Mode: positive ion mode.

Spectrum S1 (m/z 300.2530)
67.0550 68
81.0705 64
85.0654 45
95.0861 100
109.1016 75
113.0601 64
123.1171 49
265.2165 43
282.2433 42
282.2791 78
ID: The ion is C17H34NO3+. Elutes at 291 s.
Assigned peaks: 67.0550 C5H7+; 81.0705 C6H9+; 85.0654 C5H9O+; 95.0861 C7H11+; 109.1016 C8H13+; 113.0601 C6H9O2+; 123.1171 C9H15+; 265.2165 C17H29O2+; 282.2433 C17H32NO2+

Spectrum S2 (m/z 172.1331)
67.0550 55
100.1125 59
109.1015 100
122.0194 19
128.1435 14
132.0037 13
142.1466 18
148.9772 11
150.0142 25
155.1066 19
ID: The ion is C9H18NO2+. Elutes at 287 s.
Assigned peaks: 67.0550 C5H7+; 109.1015 C8H13+; 155.1066 C9H15O2+

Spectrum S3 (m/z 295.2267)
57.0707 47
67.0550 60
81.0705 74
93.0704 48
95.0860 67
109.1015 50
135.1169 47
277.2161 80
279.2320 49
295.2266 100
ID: The ion is C18H31O3+. Elutes at 266 s.
Assigned peaks: 57.0707 C4H9+; 67.0550 C5H7+; 81.0705 C6H9+; 93.0704 C7H9+; 95.0860 C7H11+; 109.1015 C8H13+; 135.1169 C10H15+; 277.2161 C18H29O2+; 295.2266 C18H31O3+ precursor

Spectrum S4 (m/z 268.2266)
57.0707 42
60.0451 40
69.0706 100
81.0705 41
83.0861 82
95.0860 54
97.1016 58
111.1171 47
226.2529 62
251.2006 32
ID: The ion is C16H30NO2+. Elutes at 271 s.
Assigned peaks: 57.0707 C4H9+; 60.0451 C2H6NO+; 69.0706 C5H9+; 81.0705 C6H9+; 83.0861 C6H11+; 95.0860 C7H11+; 97.1016 C7H13+; 111.1171 C8H15+; 251.2006 C16H27O2+

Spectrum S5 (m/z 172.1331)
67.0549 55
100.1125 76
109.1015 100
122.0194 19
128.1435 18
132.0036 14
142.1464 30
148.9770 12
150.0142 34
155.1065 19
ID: The ion is C9H18NO2+. Elutes at 273 s.
Assigned peaks: 67.0549 C5H7+; 109.1015 C8H13+; 155.1065 C9H15O2+

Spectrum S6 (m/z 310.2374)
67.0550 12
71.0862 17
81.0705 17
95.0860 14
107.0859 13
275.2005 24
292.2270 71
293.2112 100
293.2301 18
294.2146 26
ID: The ion is C18H32NO3+. Elutes at 281 s.
Assigned peaks: 67.0550 C5H7+; 71.0862 C5H11+; 81.0705 C6H9+; 95.0860 C7H11+; 107.0859 C8H11+; 275.2005 C18H27O2+; 293.2112 C18H29O3+

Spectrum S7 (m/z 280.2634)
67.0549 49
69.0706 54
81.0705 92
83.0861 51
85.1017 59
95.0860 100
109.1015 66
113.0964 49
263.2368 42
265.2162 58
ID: The ion is C18H34NO+. Elutes at 300 s.
Assigned peaks: 67.0549 C5H7+; 69.0706 C5H9+; 81.0705 C6H9+; 83.0861 C6H11+; 85.1017 C6H13+; 95.0860 C7H11+; 109.1015 C8H13+; 113.0964 C7H13O+; 263.2368 C18H31O+

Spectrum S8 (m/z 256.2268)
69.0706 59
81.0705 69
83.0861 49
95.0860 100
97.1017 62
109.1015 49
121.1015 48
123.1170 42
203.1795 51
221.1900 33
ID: The ion is C15H30NO2+. Elutes at 278 s.
Assigned peaks: 69.0706 C5H9+; 81.0705 C6H9+; 83.0861 C6H11+; 95.0860 C7H11+; 97.1017 C7H13+; 109.1015 C8H13+; 123.1170 C9H15+; 203.1795 C15H23+; 221.1900 C15H25O+

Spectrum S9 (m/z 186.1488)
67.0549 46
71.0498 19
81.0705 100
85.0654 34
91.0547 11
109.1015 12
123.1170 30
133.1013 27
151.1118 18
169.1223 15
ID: The ion is C10H20NO2+. Elutes at 317 s.
Assigned peaks: 67.0549 C5H7+; 71.0498 C4H7O+; 81.0705 C6H9+; 85.0654 C5H9O+; 91.0547 C7H7+; 109.1015 C8H13+; 123.1170 C9H15+; 133.1013 C10H13+; 151.1118 C10H15O+; 169.1223 C10H17O2+

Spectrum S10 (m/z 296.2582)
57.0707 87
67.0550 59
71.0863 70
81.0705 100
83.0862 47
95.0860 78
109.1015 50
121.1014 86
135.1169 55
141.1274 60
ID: The ion is C18H34NO2+. Elutes at 284 s.
Assigned peaks: 57.0707 C4H9+; 67.0550 C5H7+; 71.0863 C5H11+; 81.0705 C6H9+; 83.0862 C6H11+; 95.0860 C7H11+; 109.1015 C8H13+; 135.1169 C10H15+; 141.1274 C9H17O+

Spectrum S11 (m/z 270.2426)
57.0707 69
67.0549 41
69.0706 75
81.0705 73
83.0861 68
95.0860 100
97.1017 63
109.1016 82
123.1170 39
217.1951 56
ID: The ion is C16H32NO2+. Elutes at 303 s.
Assigned peaks: 57.0707 C4H9+; 67.0549 C5H7+; 69.0706 C5H9+; 81.0705 C6H9+; 83.0861 C6H11+; 95.0860 C7H11+; 97.1017 C7H13+; 109.1016 C8H13+; 123.1170 C9H15+; 217.1951 C16H25+

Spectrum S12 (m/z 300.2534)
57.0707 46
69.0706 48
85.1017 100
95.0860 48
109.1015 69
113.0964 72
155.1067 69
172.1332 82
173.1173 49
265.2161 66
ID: The ion is C17H34NO3+. Elutes at 260 s.
Assigned peaks: 57.0707 C4H9+; 69.0706 C5H9+; 85.1017 C6H13+; 95.0860 C7H11+; 109.1015 C8H13+; 113.0964 C7H13O+; 155.1067 C9H15O2+; 172.1332 C9H18NO2+; 173.1173 C9H17O3+; 265.2161 C17H29O2+

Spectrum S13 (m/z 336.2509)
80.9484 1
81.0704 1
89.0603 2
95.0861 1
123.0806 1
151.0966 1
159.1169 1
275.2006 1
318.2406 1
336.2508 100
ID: C18H35NNaO3+; most likely C18H35NO3 as [M+Na]+. No structure assigned. Class: Organonitrogen compounds. Elutes at 261 s.
Assigned peaks: 81.0704 C6H9+; 95.0861 C7H11+; 123.0806 C8H11O+; 159.1169 C12H15+; 318.2406 C18H33NNaO2+; 336.2508 C18H35NNaO3+ precursor
Structure candidates for C18H35NO3 [M+Na]+, most likely first: N-palmitoylglycine, CCCCCCCCCCCCCCCC(=O)NCC(=O)O: 0.30; none of these: 0.70

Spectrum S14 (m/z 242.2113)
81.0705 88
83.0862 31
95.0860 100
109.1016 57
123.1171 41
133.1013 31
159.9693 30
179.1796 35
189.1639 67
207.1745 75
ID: The ion is C14H28NO2+. Elutes at 279 s.
Assigned peaks: 81.0705 C6H9+; 83.0862 C6H11+; 95.0860 C7H11+; 109.1016 C8H13+; 123.1171 C9H15+; 133.1013 C10H13+; 179.1796 C13H23+; 189.1639 C14H21+; 207.1745 C14H23O+

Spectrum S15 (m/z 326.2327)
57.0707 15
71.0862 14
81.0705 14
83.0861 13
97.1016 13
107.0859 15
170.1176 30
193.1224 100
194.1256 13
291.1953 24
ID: The ion is C18H32NO4+. Elutes at 281 s.
Assigned peaks: 57.0707 C4H9+; 71.0862 C5H11+; 81.0705 C6H9+; 83.0861 C6H11+; 97.1016 C7H13+; 107.0859 C8H11+; 170.1176 C9H16NO2+; 193.1224 C12H17O2+

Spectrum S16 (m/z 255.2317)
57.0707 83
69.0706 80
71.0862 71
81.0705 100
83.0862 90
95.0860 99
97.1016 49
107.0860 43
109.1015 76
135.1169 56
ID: The ion is C16H31O2+. Elutes at 316 s.
Assigned peaks: 57.0707 C4H9+; 69.0706 C5H9+; 71.0862 C5H11+; 81.0705 C6H9+; 83.0862 C6H11+; 95.0860 C7H11+; 97.1016 C7H13+; 107.0860 C8H11+; 109.1015 C8H13+; 135.1169 C10H15+

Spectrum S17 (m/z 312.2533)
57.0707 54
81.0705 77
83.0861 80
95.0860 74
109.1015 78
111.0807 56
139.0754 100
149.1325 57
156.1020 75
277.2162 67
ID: The ion is C18H34NO3+. Elutes at 312 s.
Assigned peaks: 57.0707 C4H9+; 81.0705 C6H9+; 83.0861 C6H11+; 95.0860 C7H11+; 109.1015 C8H13+; 111.0807 C7H11O+; 139.0754 C8H11O2+; 149.1325 C11H17+; 156.1020 C8H14NO2+; 277.2162 C18H29O2+

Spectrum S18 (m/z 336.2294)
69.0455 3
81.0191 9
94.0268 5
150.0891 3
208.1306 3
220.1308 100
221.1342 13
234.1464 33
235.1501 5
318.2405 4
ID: No annotation. Elutes at 316 s.

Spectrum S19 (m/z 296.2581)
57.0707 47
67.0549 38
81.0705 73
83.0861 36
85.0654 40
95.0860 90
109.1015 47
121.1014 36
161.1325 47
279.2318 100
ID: The ion is C18H34NO2+. Elutes at 310 s.
Assigned peaks: 57.0707 C4H9+; 67.0549 C5H7+; 81.0705 C6H9+; 83.0861 C6H11+; 85.0654 C5H9O+; 95.0860 C7H11+; 109.1015 C8H13+; 161.1325 C12H17+; 279.2318 C18H31O2+

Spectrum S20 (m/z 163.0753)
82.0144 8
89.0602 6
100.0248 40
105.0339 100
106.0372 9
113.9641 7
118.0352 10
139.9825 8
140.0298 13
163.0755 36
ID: The ion is C10H11O2+. Elutes at 292 s.
Assigned peaks: 105.0339 C7H5O+; 163.0755 C10H11O2+ precursor
Structure candidates for C10H10O2 [M+H]+, most likely first: Allyl benzoate, C=CCOC(=O)c1ccccc1: 0.30; Benzoylacetone, CC(=O)CC(=O)c1ccccc1: 0.04; none of these: 0.66

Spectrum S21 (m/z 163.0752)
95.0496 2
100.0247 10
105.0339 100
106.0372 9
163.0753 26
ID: The ion is C10H11O2+. Elutes at 328 s.
Assigned peaks: 105.0339 C7H5O+; 163.0753 C10H11O2+ precursor
Structure candidates, most likely first: Benzoylacetone, CC(=O)CC(=O)c1ccccc1 as [M+H]+: 0.41; Allyl benzoate, C=CCOC(=O)c1ccccc1 as [M+H]+: 0.06; 3-hydroxypropyl benzoate, O=C(OCCCO)c1ccccc1 as [M+H-H2O]+: 0.03; none of these: 0.50

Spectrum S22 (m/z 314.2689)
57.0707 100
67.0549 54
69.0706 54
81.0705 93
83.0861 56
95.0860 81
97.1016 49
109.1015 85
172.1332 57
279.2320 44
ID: The ion is C18H36NO3+. Elutes at 278 s.
Assigned peaks: 57.0707 C4H9+; 67.0549 C5H7+; 69.0706 C5H9+; 81.0705 C6H9+; 83.0861 C6H11+; 95.0860 C7H11+; 97.1016 C7H13+; 109.1015 C8H13+; 172.1332 C9H18NO2+; 279.2320 C18H31O2+

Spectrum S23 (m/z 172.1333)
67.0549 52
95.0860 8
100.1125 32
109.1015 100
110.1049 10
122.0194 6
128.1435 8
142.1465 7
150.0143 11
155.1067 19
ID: The ion is C9H18NO2+. Elutes at 306 s.
Assigned peaks: 67.0549 C5H7+; 95.0860 C7H11+; 109.1015 C8H13+; 155.1067 C9H15O2+

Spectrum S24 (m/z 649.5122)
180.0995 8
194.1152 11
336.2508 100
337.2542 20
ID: No annotation. Elutes at 285 s.

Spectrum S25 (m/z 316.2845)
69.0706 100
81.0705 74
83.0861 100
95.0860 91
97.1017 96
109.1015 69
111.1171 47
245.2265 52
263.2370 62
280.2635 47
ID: The ion is C18H38NO3+. Elutes at 262 s.
Assigned peaks: 69.0706 C5H9+; 81.0705 C6H9+; 83.0861 C6H11+; 95.0860 C7H11+; 97.1017 C7H13+; 109.1015 C8H13+; 111.1171 C8H15+; 245.2265 C18H29+; 263.2370 C18H31O+; 280.2635 C18H34NO+

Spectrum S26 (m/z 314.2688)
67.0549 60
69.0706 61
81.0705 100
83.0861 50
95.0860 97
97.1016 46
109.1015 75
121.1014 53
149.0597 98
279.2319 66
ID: The ion is C18H36NO3+. Elutes at 265 s.
Assigned peaks: 67.0549 C5H7+; 69.0706 C5H9+; 81.0705 C6H9+; 83.0861 C6H11+; 95.0860 C7H11+; 97.1016 C7H13+; 109.1015 C8H13+; 279.2319 C18H31O2+

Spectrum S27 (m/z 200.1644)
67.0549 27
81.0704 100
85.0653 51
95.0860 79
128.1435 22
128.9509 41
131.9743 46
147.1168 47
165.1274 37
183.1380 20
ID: The ion is C11H22NO2+. Elutes at 315 s.
Assigned peaks: 67.0549 C5H7+; 81.0704 C6H9+; 85.0653 C5H9O+; 95.0860 C7H11+; 147.1168 C11H15+; 165.1274 C11H17O+; 183.1380 C11H19O2+

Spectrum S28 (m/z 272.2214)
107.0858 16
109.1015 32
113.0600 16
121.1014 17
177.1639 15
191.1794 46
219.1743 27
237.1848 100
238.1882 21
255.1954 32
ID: C15H30NO3+; most likely C15H26O3 as [M+NH4]+. No structure assigned. Elutes at 272 s.
Assigned peaks: 107.0858 C8H11+; 109.1015 C8H13+; 113.0600 C6H9O2+; 177.1639 C13H21+; 191.1794 C14H23+; 219.1743 C15H23O+; 237.1848 C15H25O2+; 255.1954 C15H27O3+

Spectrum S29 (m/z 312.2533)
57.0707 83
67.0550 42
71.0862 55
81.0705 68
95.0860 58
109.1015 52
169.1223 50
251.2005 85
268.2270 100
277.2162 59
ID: The ion is C18H34NO3+. Elutes at 293 s.
Assigned peaks: 57.0707 C4H9+; 67.0550 C5H7+; 71.0862 C5H11+; 81.0705 C6H9+; 95.0860 C7H11+; 109.1015 C8H13+; 169.1223 C10H17O2+; 251.2005 C16H27O2+; 268.2270 C16H30NO2+; 277.2162 C18H29O2+

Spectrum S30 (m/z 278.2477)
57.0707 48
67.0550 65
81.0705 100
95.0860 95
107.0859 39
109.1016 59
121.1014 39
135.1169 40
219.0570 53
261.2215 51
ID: The ion is C18H32NO+. Elutes at 266 s.
Assigned peaks: 57.0707 C4H9+; 67.0550 C5H7+; 81.0705 C6H9+; 95.0860 C7H11+; 107.0859 C8H11+; 109.1016 C8H13+; 135.1169 C10H15+; 261.2215 C18H29O+

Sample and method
MS platform: Q Exactive
Study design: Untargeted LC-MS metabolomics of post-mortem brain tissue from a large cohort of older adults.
Sample: run type: blank
Project: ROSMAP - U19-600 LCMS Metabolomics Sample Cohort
